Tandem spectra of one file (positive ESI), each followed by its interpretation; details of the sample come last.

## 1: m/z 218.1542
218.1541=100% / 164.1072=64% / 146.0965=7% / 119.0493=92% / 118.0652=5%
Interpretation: C14H20NO+; most likely C14H19NO as [M+H]+. No structure assigned. Estimated probability 0.98. Eluted at 9.5 min.
Assigned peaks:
  118.0652 C8H8N+
  119.0493 C8H7O+ (loss of C6H13N)
  146.0965 C10H12N+ (loss of C4H8O)
  164.1072 C10H14NO+ (loss of C4H6)
  218.1541 C14H20NO+ precursor

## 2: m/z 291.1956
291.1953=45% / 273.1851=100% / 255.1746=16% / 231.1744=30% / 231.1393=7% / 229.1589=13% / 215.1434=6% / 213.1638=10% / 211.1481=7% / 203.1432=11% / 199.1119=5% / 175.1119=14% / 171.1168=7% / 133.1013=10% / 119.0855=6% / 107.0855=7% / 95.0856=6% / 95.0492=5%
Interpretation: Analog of androstanedione (CC12CCC3C(CCC4CC(=O)CCC43C)C1CCC2=O); mass difference +1.9793, +O -CH2. Ion C18H27O3+, neutral C18H26O3. The link is tentative. Eluted at 9.2 min.
Assigned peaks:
  95.0492 C6H7O+
  95.0856 C7H11+
  107.0855 C8H11+
  119.0855 C9H11+
  133.1013 C10H13+
  171.1168 C13H15+
  175.1119 C12H15O+
  203.1432 C14H19O+ (loss of C4H8O2)
  211.1481 C16H19+ (loss of C2H8O3)
  213.1638 C16H21+ (loss of C2H6O3)
  215.1434 C15H19O+ (loss of C3H8O2)
  229.1589 C16H21O+ (loss of C2H6O2)
  231.1744 C16H23O+ (loss of C2H4O2)
  255.1746 C18H23O+ (loss of 2 H2O)
  273.1851 C18H25O2+ (loss of H2O)
  291.1953 C18H27O3+ precursor

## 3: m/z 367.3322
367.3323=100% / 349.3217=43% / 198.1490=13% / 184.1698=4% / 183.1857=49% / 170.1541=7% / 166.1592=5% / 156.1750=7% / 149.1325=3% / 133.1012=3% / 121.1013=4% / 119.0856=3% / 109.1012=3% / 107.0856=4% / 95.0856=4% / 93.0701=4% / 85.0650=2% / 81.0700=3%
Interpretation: Ion formula probably C22H43N2O2+. Estimated probability 0.81. Eluted at 9.5 min.
Assigned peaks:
  81.0700 C6H9+
  85.0650 C5H9O+
  93.0701 C7H9+
  95.0856 C7H11+
  107.0856 C8H11+
  109.1012 C8H13+
  119.0856 C9H11+
  121.1013 C9H13+
  133.1012 C10H13+
  149.1325 C11H17+
  156.1750 C10H22N+
  166.1592 C11H20N+
  170.1541 C10H20NO+
  183.1857 C11H23N2+
  184.1698 C11H22NO+
  198.1490 C11H20NO2+
  349.3217 C22H41N2O+ (loss of H2O)
  367.3323 C22H43N2O2+ precursor

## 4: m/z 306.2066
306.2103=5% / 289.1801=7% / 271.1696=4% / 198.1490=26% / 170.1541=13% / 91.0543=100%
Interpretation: The ion is C18H28NO3+. Estimated probability 0.99. Eluted at 9.7 min.
Assigned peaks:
  91.0543 C7H7+
  170.1541 C10H20NO+
  198.1490 C11H20NO2+
  271.1696 C18H23O2+ (loss of H2O + NH3)
  289.1801 C18H25O3+ (loss of NH3)

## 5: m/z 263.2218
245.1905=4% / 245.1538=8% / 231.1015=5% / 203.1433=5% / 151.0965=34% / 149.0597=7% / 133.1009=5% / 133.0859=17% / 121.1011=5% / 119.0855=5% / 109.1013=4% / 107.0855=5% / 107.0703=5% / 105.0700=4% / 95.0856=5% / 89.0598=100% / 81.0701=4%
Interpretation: C14H31O4+; most likely C14H30O4 as [M+H]+. No structure assigned. Likely class: Organooxygen compounds. Estimated probability 0.97. Eluted at 9.6 min.
Assigned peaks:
  81.0701 C6H9+
  95.0856 C7H11+
  105.0700 C8H9+
  107.0703 C4H11O3+
  107.0855 C8H11+
  109.1013 C8H13+
  119.0855 C9H11+
  121.1011 C9H13+
  133.1009 C10H13+
  151.0965 C6H15O4+
Structure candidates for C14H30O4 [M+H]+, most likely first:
  2-[2-(2-octoxyethoxy)ethoxy]ethanol, CCCCCCCCOCCOCCOCCO (0.14)
  other (0.86)

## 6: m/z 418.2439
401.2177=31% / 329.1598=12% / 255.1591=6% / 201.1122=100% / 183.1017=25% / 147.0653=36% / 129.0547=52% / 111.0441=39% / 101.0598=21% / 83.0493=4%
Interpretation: Level 3: C20H32O8 | [M+NH4]+ | (AA-BD)2 cylic or isomer | O=C1CCCCC(=O)OCCCCOC(=O)CCCCC(=O)OCCCCO1. Eluted at 9.6 min.
Assigned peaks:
  83.0493 C5H7O+
  101.0598 C5H9O2+
  111.0441 C6H7O2+
  129.0547 C6H9O3+
  147.0653 C6H11O4+
  183.1017 C10H15O3+
  201.1122 C10H17O4+
  255.1591 C14H23O4+
  401.2177 C20H33O8+ (loss of NH3)

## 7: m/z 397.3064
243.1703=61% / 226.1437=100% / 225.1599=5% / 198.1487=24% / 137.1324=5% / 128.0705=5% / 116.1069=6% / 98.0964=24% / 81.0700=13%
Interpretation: C22H41N2O4+; most likely C22H40N2O4 as [M+H]+. No structure assigned. Estimated probability 0.87. Eluted at 9.3 min.
Assigned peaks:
  81.0700 C6H9+
  98.0964 C6H12N+
  116.1069 C6H14NO+
  137.1324 C10H17+
  198.1487 C11H20NO2+
  225.1599 C12H21N2O2+
  226.1437 C12H20NO3+
  243.1703 C12H23N2O3+

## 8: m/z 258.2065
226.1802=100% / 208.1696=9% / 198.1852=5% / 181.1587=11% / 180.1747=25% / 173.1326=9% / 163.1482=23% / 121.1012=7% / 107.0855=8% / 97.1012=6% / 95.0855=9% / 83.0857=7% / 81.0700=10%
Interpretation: C14H28NO3+; most likely C14H27NO3 as [M+H]+. No structure assigned. Estimated probability 0.99. Eluted at 9.2 min.
Assigned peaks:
  81.0700 C6H9+
  83.0857 C6H11+
  95.0855 C7H11+
  97.1012 C7H13+
  107.0855 C8H11+
  121.1012 C9H13+
  163.1482 C12H19+ (loss of C2H9NO3)
  173.1326 C13H17+ (loss of CH11NO3)
  180.1747 C12H22N+ (loss of C2H6O3)
  181.1587 C12H21O+ (loss of C2H7NO2)
  198.1852 C12H24NO+ (loss of C2H4O2)
  208.1696 C13H22NO+ (loss of CH6O2)
  226.1802 C13H24NO2+ (loss of CH4O)
Structure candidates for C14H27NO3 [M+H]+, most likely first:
  COC(=O)CCCCCCCCCCCC(N)=O (in silico) (0.09)
  14-amino-14-oxotetradecanoic acid, NC(=O)CCCCCCCCCCCCC(=O)O (in silico) (0.03)
  other (0.88)

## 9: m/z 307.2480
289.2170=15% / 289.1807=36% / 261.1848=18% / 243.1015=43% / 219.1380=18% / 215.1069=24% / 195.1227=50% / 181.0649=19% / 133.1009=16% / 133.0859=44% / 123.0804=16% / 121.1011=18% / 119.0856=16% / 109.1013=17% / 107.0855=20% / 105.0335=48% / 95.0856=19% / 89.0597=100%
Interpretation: C16H35O5+; most likely C16H34O5 as [M+H]+. No structure assigned. Likely class: Organooxygen compounds. Estimated probability 0.95. Eluted at 9.6 min.
Assigned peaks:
  89.0597 C4H9O2+
  95.0856 C7H11+
  107.0855 C8H11+
  109.1013 C8H13+
  119.0856 C9H11+
  121.1011 C9H13+
  123.0804 C8H11O+
  133.0859 C6H13O3+
  133.1009 C10H13+
  195.1227 C8H19O5+
Structure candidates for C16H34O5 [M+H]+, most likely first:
  CCCCCCCCOCCOCCOCCOCCO (0.28)
  other (0.72)

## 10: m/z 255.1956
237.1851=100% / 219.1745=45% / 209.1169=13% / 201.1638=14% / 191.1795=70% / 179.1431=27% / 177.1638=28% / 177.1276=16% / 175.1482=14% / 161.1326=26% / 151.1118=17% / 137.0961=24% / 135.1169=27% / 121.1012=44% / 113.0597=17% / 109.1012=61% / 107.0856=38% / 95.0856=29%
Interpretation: The ion is C15H27O3+. Estimated probability 1.00. Eluted at 9.4 min.
Assigned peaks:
  95.0856 C7H11+
  107.0856 C8H11+
  109.1012 C8H13+
  113.0597 C6H9O2+
  121.1012 C9H13+
  135.1169 C10H15+
  137.0961 C9H13O+
  151.1118 C10H15O+
  161.1326 C12H17+ (loss of C3H10O3)
  175.1482 C13H19+ (loss of C2H8O3)
  177.1276 C12H17O+ (loss of C3H10O2)
  177.1638 C13H21+ (loss of C2H6O3)
  179.1431 C12H19O+ (loss of C3H8O2)
  191.1795 C14H23+ (loss of CH2O2 + H2O)
  201.1638 C15H21+ (loss of 3 H2O)
  219.1745 C15H23O+ (loss of 2 H2O)
  237.1851 C15H25O2+ (loss of H2O)

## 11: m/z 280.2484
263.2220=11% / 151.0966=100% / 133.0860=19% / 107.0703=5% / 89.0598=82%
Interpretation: C14H34NO4+; most likely C14H30O4 as [M+NH4]+. No structure assigned. Estimated probability 0.99. Eluted at 9.6 min.
Assigned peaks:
  107.0703 C4H11O3+
  151.0966 C6H15O4+
  263.2220 C14H31O4+ (loss of NH3)
Structure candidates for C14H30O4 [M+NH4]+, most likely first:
  2-[2-(2-octoxyethoxy)ethoxy]ethanol, CCCCCCCCOCCOCCOCCO (0.43)
  other (0.57)

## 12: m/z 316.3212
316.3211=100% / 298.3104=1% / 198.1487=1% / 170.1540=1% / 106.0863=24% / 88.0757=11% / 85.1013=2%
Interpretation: The ion is C19H42NO2+. Estimated probability 1.00. Eluted at 9.7 min.
Assigned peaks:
  85.1013 C6H13+
  170.1540 C10H20NO+
  298.3104 C19H40NO+ (loss of H2O)
  316.3211 C19H42NO2+ precursor

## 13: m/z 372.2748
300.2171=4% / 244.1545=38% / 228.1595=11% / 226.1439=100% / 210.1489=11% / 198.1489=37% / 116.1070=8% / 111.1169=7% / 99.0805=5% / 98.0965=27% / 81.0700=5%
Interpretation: The ion is C20H38NO5+. Estimated probability 0.99. Eluted at 9.5 min.
Assigned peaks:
  81.0700 C6H9+
  98.0965 C6H12N+
  99.0805 C6H11O+
  111.1169 C8H15+
  116.1070 C6H14NO+
  198.1489 C11H20NO2+
  210.1489 C12H20NO2+
  226.1439 C12H20NO3+
  228.1595 C12H22NO3+
  244.1545 C12H22NO4+
  300.2171 C16H30NO4+ (loss of C4H8O)

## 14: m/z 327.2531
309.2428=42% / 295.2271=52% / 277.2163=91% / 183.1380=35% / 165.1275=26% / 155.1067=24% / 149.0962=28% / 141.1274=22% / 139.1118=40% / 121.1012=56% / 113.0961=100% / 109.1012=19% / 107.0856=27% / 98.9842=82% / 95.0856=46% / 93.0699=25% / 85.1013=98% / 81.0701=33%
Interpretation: C19H35O4+; most likely C19H34O4 as [M+H]+. No structure assigned. Estimated probability 0.94. Eluted at 9.7 min.
Assigned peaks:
  81.0701 C6H9+
  85.1013 C6H13+
  93.0699 C7H9+
  95.0856 C7H11+
  107.0856 C8H11+
  109.1012 C8H13+
  113.0961 C7H13O+
  121.1012 C9H13+
  139.1118 C9H15O+
  141.1274 C9H17O+
  149.0962 C10H13O+
  155.1067 C9H15O2+
  165.1275 C11H17O+
  183.1380 C11H19O2+
  277.2163 C18H29O2+ (loss of CH6O2)
  295.2271 C18H31O3+ (loss of CH4O)
  309.2428 C19H33O3+ (loss of H2O)

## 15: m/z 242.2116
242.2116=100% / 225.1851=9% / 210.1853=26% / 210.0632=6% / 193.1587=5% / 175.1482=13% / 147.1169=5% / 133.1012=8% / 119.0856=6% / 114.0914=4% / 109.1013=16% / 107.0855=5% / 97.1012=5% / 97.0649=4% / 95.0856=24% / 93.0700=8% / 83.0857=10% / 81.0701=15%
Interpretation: The ion is C14H28NO2+. Estimated probability 1.00. Eluted at 9.4 min.
Assigned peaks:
  81.0701 C6H9+
  83.0857 C6H11+
  93.0700 C7H9+
  95.0856 C7H11+
  97.0649 C6H9O+
  97.1012 C7H13+
  107.0855 C8H11+
  109.1013 C8H13+
  114.0914 C6H12NO+
  119.0856 C9H11+
  133.1012 C10H13+
  147.1169 C11H15+ (loss of C3H13NO2)
  175.1482 C13H19+ (loss of CH9NO2)
  193.1587 C13H21O+ (loss of CH7NO)
  210.1853 C13H24NO+ (loss of CH4O)
  225.1851 C14H25O2+ (loss of NH3)
  242.2116 C14H28NO2+ precursor

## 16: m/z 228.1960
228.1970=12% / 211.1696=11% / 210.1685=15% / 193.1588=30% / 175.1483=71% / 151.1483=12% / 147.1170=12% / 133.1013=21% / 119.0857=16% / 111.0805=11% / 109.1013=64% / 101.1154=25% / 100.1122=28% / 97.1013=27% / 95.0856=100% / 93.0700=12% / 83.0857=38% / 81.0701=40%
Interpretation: The ion is C13H26NO2+. Likely class: Fatty Acyls. Estimated probability 1.00. Eluted at 9.5 min.
Assigned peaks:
  81.0701 C6H9+
  83.0857 C6H11+
  93.0700 C7H9+
  95.0856 C7H11+
  97.1013 C7H13+
  100.1122 C6H14N+
  109.1013 C8H13+
  111.0805 C7H11O+
  119.0857 C9H11+
  133.1013 C10H13+ (loss of C3H13NO2)
  147.1170 C11H15+ (loss of C2H11NO2)
  151.1483 C11H19+ (loss of C2H7NO2)
  175.1483 C13H19+ (loss of 2 H2O + NH3)
  193.1588 C13H21O+ (loss of H2O + NH3)
  211.1696 C13H23O2+ (loss of NH3)
  228.1970 C13H26NO2+ precursor

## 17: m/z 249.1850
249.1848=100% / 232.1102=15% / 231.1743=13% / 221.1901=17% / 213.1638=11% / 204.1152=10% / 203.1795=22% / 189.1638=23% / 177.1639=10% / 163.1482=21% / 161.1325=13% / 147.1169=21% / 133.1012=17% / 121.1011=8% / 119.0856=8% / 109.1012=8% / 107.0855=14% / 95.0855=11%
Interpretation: The ion is C16H25O2+. Estimated probability 1.00. Eluted at 9.2 min.
Assigned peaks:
  95.0855 C7H11+
  107.0855 C8H11+
  109.1012 C8H13+
  119.0856 C9H11+
  121.1011 C9H13+
  133.1012 C10H13+
  147.1169 C11H15+
  161.1325 C12H17+ (loss of C4H8O2)
  163.1482 C12H19+ (loss of C4H6O2)
  177.1639 C13H21+ (loss of C3H4O2)
  189.1638 C14H21+ (loss of C2H4O2)
  203.1795 C15H23+ (loss of CH2O2)
  213.1638 C16H21+ (loss of 2 H2O)
  221.1901 C15H25O+ (loss of CO)
  231.1743 C16H23O+ (loss of H2O)
  249.1848 C16H25O2+ precursor

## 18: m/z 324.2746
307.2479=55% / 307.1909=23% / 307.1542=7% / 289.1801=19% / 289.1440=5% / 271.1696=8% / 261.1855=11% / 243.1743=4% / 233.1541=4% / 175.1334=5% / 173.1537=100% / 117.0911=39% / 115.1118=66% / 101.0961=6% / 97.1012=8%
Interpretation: C16H38NO5+; most likely C16H34O5 as [M+NH4]+. No structure assigned. Likely class: Organooxygen compounds. Estimated probability 0.96. Eluted at 9.3 min.
Assigned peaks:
  97.1012 C7H13+
  101.0961 C6H13O+
  115.1118 C7H15O+
  117.0911 C6H13O2+
  173.1537 C10H21O2+
  175.1334 C9H19O3+
  307.2479 C16H35O5+ (loss of NH3)
Structure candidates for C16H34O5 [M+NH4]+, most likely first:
  CCCCOCC(C)OCC(C)OCC(C)OCC(C)O (0.45)
  3-[3-[3-(3-butoxypropoxy)propoxy]propoxy]propan-1-ol, CCCCOCCCOCCCOCCCOCCCO (0.16)
  2-[2-[2-(2-butoxypropoxy)propoxy]propoxy]propan-1-ol, CCCCOC(C)COC(C)COC(C)COC(C)CO (0.04)
  other (0.35)

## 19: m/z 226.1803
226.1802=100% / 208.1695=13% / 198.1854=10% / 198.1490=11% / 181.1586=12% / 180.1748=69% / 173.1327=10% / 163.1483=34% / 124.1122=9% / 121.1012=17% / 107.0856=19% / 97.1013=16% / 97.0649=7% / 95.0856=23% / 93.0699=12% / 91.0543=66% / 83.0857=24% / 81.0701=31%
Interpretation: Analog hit: Brassylic acid | O=C(O)CCCCCCCCCCCC(=O)O | [M+H-H2O]+ | delta -0.9840 | +HN -O. That gives C13H24NO2+. Treat the relationship as a lead only. Eluted at 9.2 min.
Assigned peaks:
  81.0701 C6H9+
  83.0857 C6H11+
  91.0543 C7H7+
  93.0699 C7H9+
  95.0856 C7H11+
  97.0649 C6H9O+
  97.1013 C7H13+
  107.0856 C8H11+
  121.1012 C9H13+
  124.1122 C8H14N+
  163.1483 C12H19+ (loss of CH5NO2)
  173.1327 C13H17+ (loss of 2 H2O + NH3)
  180.1748 C12H22N+ (loss of CH2O2)
  181.1586 C12H21O+ (loss of CH3NO)
  208.1695 C13H22NO+ (loss of H2O)
  226.1802 C13H24NO2+ precursor

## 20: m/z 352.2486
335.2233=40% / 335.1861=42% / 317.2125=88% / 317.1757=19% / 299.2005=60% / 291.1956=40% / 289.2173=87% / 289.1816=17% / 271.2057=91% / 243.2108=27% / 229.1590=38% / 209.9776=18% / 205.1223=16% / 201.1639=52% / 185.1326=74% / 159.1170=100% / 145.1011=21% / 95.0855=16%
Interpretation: C20H34NO4+; most likely C20H30O4 as [M+NH4]+. No structure assigned. Estimated probability 0.99. Eluted at 9.5 min.
Assigned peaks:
  95.0855 C7H11+
  145.1011 C11H13+
  159.1170 C12H15+
  185.1326 C14H17+
  201.1639 C15H21+
  205.1223 C13H17O2+
  243.2108 C18H27+
  271.2057 C19H27O+ (loss of CH7NO3)
  289.2173 C19H29O2+ (loss of CH5NO2)
  291.1956 C18H27O3+ (loss of C2H7NO)
  299.2005 C20H27O2+ (loss of 2 H2O + NH3)

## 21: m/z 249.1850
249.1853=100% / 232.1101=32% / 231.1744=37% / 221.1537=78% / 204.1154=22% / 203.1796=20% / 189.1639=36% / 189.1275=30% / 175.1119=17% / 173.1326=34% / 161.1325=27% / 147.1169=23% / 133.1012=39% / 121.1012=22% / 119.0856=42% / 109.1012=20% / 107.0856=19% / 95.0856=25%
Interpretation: The ion is C16H25O2+. Estimated probability 1.00. Eluted at 9.6 min.
Assigned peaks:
  95.0856 C7H11+
  107.0856 C8H11+
  109.1012 C8H13+
  119.0856 C9H11+
  121.1012 C9H13+
  133.1012 C10H13+
  147.1169 C11H15+
  161.1325 C12H17+ (loss of C4H8O2)
  173.1326 C13H17+ (loss of C3H8O2)
  175.1119 C12H15O+ (loss of C4H10O)
  189.1275 C13H17O+ (loss of C3H8O)
  189.1639 C14H21+ (loss of C2H4O2)
  203.1796 C15H23+ (loss of CH2O2)
  221.1537 C14H21O2+ (loss of C2H4)
  231.1744 C16H23O+ (loss of H2O)
  249.1853 C16H25O2+ precursor

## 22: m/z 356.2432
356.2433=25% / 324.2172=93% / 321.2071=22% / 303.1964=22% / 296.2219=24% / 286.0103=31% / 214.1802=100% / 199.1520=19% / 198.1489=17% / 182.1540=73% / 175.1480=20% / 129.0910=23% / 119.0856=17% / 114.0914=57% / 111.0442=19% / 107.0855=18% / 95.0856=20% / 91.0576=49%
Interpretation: The ion is C19H34NO5+. Estimated probability 0.99. Eluted at 9.6 min.
Assigned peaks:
  95.0856 C7H11+
  107.0855 C8H11+
  111.0442 C6H7O2+
  114.0914 C6H12NO+
  119.0856 C9H11+
  129.0910 C7H13O2+
  175.1480 C13H19+
  182.1540 C11H20NO+
  198.1489 C11H20NO2+
  214.1802 C12H24NO2+
  296.2219 C17H30NO3+ (loss of C2H4O2)
  303.1964 C19H27O3+ (loss of 2 H2O + NH3)
  321.2071 C19H29O4+ (loss of H2O + NH3)
  324.2172 C18H30NO4+ (loss of CH4O)
  356.2433 C19H34NO5+ precursor

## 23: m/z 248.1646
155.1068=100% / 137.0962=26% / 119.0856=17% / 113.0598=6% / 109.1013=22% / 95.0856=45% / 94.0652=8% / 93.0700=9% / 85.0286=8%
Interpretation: The ion is C15H22NO2+. Estimated probability 1.00. Eluted at 9.6 min.
Assigned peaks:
  85.0286 C4H5O2+
  93.0700 C7H9+
  94.0652 C6H8N+
  95.0856 C7H11+
  109.1013 C8H13+
  113.0598 C6H9O2+
  119.0856 C9H11+
  137.0962 C9H13O+
  155.1068 C9H15O2+ (loss of C6H7N)

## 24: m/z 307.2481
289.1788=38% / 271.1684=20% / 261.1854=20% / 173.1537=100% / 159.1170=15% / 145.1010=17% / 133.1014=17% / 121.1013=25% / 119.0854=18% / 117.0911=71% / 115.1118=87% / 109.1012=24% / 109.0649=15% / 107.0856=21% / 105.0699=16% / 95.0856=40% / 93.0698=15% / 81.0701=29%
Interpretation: C16H35O5+; most likely C16H34O5 as [M+H]+. No structure assigned. Estimated probability 0.91. Eluted at 9.2 min.
Assigned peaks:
  81.0701 C6H9+
  93.0698 C7H9+
  95.0856 C7H11+
  105.0699 C8H9+
  107.0856 C8H11+
  109.0649 C7H9O+
  109.1012 C8H13+
  115.1118 C7H15O+
  117.0911 C6H13O2+
  119.0854 C9H11+
  121.1013 C9H13+
  133.1014 C10H13+
  145.1010 C11H13+
  159.1170 C12H15+
  173.1537 C10H21O2+
Structure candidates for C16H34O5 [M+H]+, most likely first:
  CCCCOCC(C)OCC(C)OCC(C)OCC(C)O (0.23)
  2-[2-[2-(2-butoxypropoxy)propoxy]propoxy]propan-1-ol, CCCCOC(C)COC(C)COC(C)COC(C)CO (0.07)
  other (0.70)

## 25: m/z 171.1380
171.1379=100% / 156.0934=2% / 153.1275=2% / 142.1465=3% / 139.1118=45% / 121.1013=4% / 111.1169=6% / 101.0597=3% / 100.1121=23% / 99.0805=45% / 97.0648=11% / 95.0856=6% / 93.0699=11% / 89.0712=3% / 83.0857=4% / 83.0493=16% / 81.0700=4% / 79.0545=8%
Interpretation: C10H19O2+; most likely C10H18O2 as [M+H]+. No structure assigned. Estimated probability 0.96. Eluted at 9.2 min.
Assigned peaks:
  79.0545 C6H7+ (loss of C4H12O2)
  81.0700 C6H9+ (loss of C4H10O2)
  83.0493 C5H7O+ (loss of C5H12O)
  83.0857 C6H11+ (loss of C4H8O2)
  93.0699 C7H9+ (loss of C3H10O2)
  95.0856 C7H11+ (loss of C3H8O2)
  97.0648 C6H9O+ (loss of C4H10O)
  99.0805 C6H11O+ (loss of C4H8O)
  101.0597 C5H9O2+ (loss of C5H10)
  111.1169 C8H15+ (loss of C2H4O2)
  121.1013 C9H13+ (loss of CH6O2)
  139.1118 C9H15O+ (loss of CH4O)
  153.1275 C10H17O+ (loss of H2O)
  171.1379 C10H19O2+ precursor

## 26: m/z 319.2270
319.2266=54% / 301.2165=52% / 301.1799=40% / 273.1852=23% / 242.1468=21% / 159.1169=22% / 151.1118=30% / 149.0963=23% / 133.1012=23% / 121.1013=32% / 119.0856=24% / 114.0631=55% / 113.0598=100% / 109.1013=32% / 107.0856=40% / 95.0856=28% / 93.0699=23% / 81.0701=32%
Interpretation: The ion is C20H31O3+. Estimated probability 1.00. Eluted at 9.6 min.
Assigned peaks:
  81.0701 C6H9+
  93.0699 C7H9+
  95.0856 C7H11+
  107.0856 C8H11+
  109.1013 C8H13+
  113.0598 C6H9O2+
  119.0856 C9H11+
  121.1013 C9H13+
  133.1012 C10H13+
  149.0963 C10H13O+
  151.1118 C10H15O+
  159.1169 C12H15+
  273.1852 C18H25O2+ (loss of C2H6O)
  301.2165 C20H29O2+ (loss of H2O)
  319.2266 C20H31O3+ precursor

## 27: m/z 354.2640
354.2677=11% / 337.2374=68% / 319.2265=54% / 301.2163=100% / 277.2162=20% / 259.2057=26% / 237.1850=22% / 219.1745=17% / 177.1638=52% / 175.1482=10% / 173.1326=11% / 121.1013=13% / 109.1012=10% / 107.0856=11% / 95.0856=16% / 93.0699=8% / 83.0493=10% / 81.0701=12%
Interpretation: C20H36NO4+; most likely C20H32O4 as [M+NH4]+. No structure assigned. Estimated probability 0.98. Eluted at 9.7 min.
Assigned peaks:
  81.0701 C6H9+
  83.0493 C5H7O+
  93.0699 C7H9+
  95.0856 C7H11+
  107.0856 C8H11+
  109.1012 C8H13+
  121.1013 C9H13+
  173.1326 C13H17+
  175.1482 C13H19+
  177.1638 C13H21+
  219.1745 C15H23O+
  237.1850 C15H25O2+
  259.2057 C18H27O+ (loss of C2H9NO3)
  277.2162 C18H29O2+ (loss of C2H7NO2)
  301.2163 C20H29O2+ (loss of 2 H2O + NH3)
  319.2265 C20H31O3+ (loss of H2O + NH3)
  337.2374 C20H33O4+ (loss of NH3)
  354.2677 C20H36NO4+ precursor

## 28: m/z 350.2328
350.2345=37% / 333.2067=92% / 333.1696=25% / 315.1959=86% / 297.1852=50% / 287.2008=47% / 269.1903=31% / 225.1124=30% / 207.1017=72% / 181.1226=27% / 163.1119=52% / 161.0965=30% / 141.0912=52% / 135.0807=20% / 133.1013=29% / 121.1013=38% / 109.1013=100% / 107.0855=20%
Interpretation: C20H32NO4+; most likely C20H28O4 as [M+NH4]+. No structure assigned. Estimated probability 0.98. Eluted at 9.3 min.
Assigned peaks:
  107.0855 C8H11+
  109.1013 C8H13+
  121.1013 C9H13+
  133.1013 C10H13+
  135.0807 C9H11O+
  141.0912 C8H13O2+
  161.0965 C11H13O+
  163.1119 C11H15O+
  181.1226 C11H17O2+
  207.1017 C12H15O3+
  225.1124 C12H17O4+
  269.1903 C19H25O+ (loss of CH7NO3)
  287.2008 C19H27O2+ (loss of CH5NO2)
  297.1852 C20H25O2+ (loss of 2 H2O + NH3)
  315.1959 C20H27O3+ (loss of H2O + NH3)
  333.2067 C20H29O4+ (loss of NH3)
  350.2345 C20H32NO4+ precursor

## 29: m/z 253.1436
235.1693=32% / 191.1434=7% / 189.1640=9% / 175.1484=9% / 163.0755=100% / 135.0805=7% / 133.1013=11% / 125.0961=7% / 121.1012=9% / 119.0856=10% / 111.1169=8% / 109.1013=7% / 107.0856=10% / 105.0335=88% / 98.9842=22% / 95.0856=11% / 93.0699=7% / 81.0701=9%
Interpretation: C14H21O4+; most likely C14H20O4 as [M+H]+. No structure assigned. Likely class: Benzene and substituted derivatives. Estimated probability 0.98. Eluted at 9.5 min.
Assigned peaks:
  81.0701 C6H9+
  93.0699 C7H9+
  95.0856 C7H11+
  105.0335 C7H5O+
  107.0856 C8H11+
  109.1013 C8H13+
  111.1169 C8H15+
  119.0856 C9H11+
  121.1012 C9H13+
  125.0961 C8H13O+
  133.1013 C10H13+
  135.0805 C9H11O+
  163.0755 C10H11O2+ (loss of C4H10O2)
  175.1484 C13H19+ (loss of CH2O4)
  191.1434 C13H19O+ (loss of CH2O3)

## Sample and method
Source given for the study: environmental samples
Instrument: Q Exactive
Study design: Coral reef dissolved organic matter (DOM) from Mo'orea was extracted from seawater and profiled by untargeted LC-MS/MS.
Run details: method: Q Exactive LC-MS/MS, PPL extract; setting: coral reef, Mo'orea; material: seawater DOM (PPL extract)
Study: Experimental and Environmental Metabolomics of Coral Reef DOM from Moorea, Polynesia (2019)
